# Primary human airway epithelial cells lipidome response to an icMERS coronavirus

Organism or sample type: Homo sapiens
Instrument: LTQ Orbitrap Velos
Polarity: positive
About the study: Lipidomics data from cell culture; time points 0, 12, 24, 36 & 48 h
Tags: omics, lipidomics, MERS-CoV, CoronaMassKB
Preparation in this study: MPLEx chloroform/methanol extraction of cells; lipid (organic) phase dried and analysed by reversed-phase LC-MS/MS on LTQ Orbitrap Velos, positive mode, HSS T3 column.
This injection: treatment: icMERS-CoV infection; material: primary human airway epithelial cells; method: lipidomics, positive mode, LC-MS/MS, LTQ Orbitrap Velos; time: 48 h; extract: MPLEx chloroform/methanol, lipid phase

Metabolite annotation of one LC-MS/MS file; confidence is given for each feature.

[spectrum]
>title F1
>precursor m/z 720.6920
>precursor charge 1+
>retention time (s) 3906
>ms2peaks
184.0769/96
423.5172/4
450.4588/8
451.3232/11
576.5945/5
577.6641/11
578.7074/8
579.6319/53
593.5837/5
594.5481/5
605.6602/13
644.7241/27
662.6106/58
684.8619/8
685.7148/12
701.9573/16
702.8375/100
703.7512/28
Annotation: No annotation.

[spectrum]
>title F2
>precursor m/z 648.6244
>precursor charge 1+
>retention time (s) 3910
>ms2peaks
95.0851/2
121.1005/2
135.1160/1
247.2402/1
252.2670/27 C17H34N+
264.2670/100 C18H34N+
282.2775/18 C18H36NO+
292.2979/1
384.3816/2
618.6140/2
630.6144/5 C42H80NO2+ (loss of H2O)
648.6226/2 C42H82NO3+ precursor
Annotation: Lipid: Cer 18:1;O2/24:1 (C42H81NO3, [M+H]+).

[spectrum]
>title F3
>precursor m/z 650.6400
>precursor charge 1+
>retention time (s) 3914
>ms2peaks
95.0850/6 C7H11+
97.1007/4 C7H13+
109.1006/5 C8H13+
252.2671/11 C17H34N+
253.2705/10
264.2672/46 C18H34N+
265.2701/39
266.2844/20
282.2777/24 C18H36NO+
283.2810/7
284.2934/60 C18H38NO+
300.2880/28 C18H38NO2+
302.3037/23 C18H40NO2+
366.3706/4
368.3866/9 C24H50NO+
614.6197/10 C42H80NO+ (loss of 2 H2O)
632.6298/100 C42H82NO2+ (loss of H2O)
650.6387/62 C42H84NO3+ precursor
Annotation: Level 3: Cer 18:1;O2/24:0 | C42H83NO3 | [M+H]+.

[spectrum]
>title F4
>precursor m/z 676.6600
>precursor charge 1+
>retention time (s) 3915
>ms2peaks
95.0851/6 C7H11+
97.1007/4
109.1006/6 C8H13+
121.1004/4 C9H13+
135.1160/4
252.2670/5 C17H34N+
264.2670/21 C18H34N+
265.2700/10
266.2844/5
282.2776/8 C18H36NO+
284.2934/11 C18H38NO+
292.2981/22 C20H38N+
300.2877/7 C18H38NO2+
310.3087/35 C20H40NO+
328.3192/8 C20H42NO2+
640.6350/8 C44H82NO+ (loss of 2 H2O)
658.6461/100 C44H84NO2+ (loss of H2O)
676.6550/23 C44H86NO3+ precursor
Annotation: Likely formula C44H85NO3 ([M+H]+, ion C44H86NO3+). Class: Sphingolipids. (p = 0.97)

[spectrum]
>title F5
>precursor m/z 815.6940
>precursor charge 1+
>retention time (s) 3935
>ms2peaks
184.0707/100
185.0414/11
631.6431/36 C42H83N2O+
632.6711/2
675.7098/9 C45H91N2O+
798.9027/20
Annotation: sphingomyelin; SM 42:1;O2; C47H95N2O6P; [M+H]+.

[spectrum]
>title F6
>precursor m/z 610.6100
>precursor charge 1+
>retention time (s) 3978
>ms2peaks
149.0443/2
221.0829/3
239.0938/2
252.2672/2
264.2671/1
268.2620/1
270.2775/2
282.2776/46 C18H36NO+
283.2618/3
285.0081/1
286.2726/3
299.0596/3
300.2880/100 C18H38NO2+
354.3709/36 C23H48NO+
355.0679/16
415.0345/2
592.5977/8 C39H78NO2+ (loss of H2O)
610.6102/90 C39H80NO3+ precursor
Annotation: Lipid Cer 39:0;O2 (C39H79NO3, [M+H]+); chains and positions are not fixed. (p = 0.92)

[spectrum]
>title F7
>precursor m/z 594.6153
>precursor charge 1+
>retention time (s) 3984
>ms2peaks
95.0850/3
97.1009/2
109.1006/3
123.1161/2
130.0856/2
239.2358/55 C16H31O+
267.2669/100 C18H35O+
272.2933/2
295.2981/93 C20H39O+
296.3295/2
300.3243/4
310.3083/5 C20H40NO+
311.3123/4
323.3292/48 C22H43O+
328.3593/4
338.3742/2
356.3864/3
576.6034/17 C39H78NO+ (loss of H2O)
Annotation: Ion C39H80NO2+; neutral C39H79NO2, RDBE 1; structure open.

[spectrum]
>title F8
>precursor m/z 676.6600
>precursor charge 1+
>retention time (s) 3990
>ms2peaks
95.0850/2
97.1007/2
109.1005/2
121.1004/3
123.1163/1
135.1161/2
184.0724/2
247.2402/2
252.2672/26 C17H34N+
264.2672/100 C18H34N+
280.2983/17 C19H38N+
282.2777/18 C18H36NO+
292.2984/67 C20H38N+
310.3088/12 C20H40NO+
384.3814/3
412.4123/3
646.6464/10 C43H84NO2+ (loss of CH2O)
658.6465/24 C44H84NO2+ (loss of H2O)
Annotation: ceramide; Cer 44:2;O2; C44H85NO3; [M+H]+. Only the total of carbons and double bonds is known.

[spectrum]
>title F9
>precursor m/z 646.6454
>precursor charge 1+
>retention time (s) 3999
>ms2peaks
95.0850/2
109.1005/1
121.1004/1
252.2670/14 C17H34N+
264.2671/100 C18H34N+
278.2827/6 C19H36N+
280.2981/3
282.2776/20 C18H36NO+
292.2982/24 C20H38N+
296.2927/1
310.3086/5 C20H40NO+
382.4019/2
628.6362/2
646.6429/2 C43H84NO2+ precursor
Annotation: Level 3: Cer 18:1;O2/25:0 | C43H85NO3 | [M+H-H2O]+.

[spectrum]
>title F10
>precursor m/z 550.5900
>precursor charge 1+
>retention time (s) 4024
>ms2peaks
95.0851/22 C7H11+
97.1006/17 C7H13+
109.1006/19 C8H13+
270.3140/100 C18H40N+
284.2938/30 C18H38NO+
294.3140/63 C20H40N+
296.3297/61 C20H42N+
300.3239/46 C19H42NO+
532.5800/77 C37H74N+ (loss of H2O)
Annotation: Composition C37H76NO+; not identified further. (p = 1.00)

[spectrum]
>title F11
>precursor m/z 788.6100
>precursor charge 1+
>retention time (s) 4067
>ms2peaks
184.0719/100 C5H15NO4P+
185.0309/6
392.3716/2
489.5862/1
491.5381/1
517.4946/4 C35H65O2+
519.5161/28
520.1896/1
521.6056/7
524.5157/1
545.5441/11
547.6383/4
573.6512/4
603.6428/23 C42H83O+
647.7986/3
770.0006/3
770.8591/6
771.7946/6
Annotation: Lipid: PC 36:1 (C44H86NO8P, [M+H]+).

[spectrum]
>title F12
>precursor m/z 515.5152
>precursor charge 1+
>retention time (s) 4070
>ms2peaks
93.0693/10 C7H9+
95.0850/68 C7H11+
97.1006/43 C7H13+
105.0691/8 C8H9+
107.0849/16 C8H11+
109.1005/54 C8H13+
111.1162/25 C8H15+
121.1004/36 C9H13+
123.1161/34 C9H15+
133.1003/9 C10H13+
135.1159/30 C10H15+
137.1317/16 C10H17+
143.0151/12
149.1315/14 C11H17+
151.1472/8 C11H19+
261.2558/9 C19H33+
497.5049/64 C36H65+ (loss of H2O)
515.5156/100 C36H67O+ precursor
Annotation: Best ion formula, uncertain: C36H67O+. (p = 0.79)
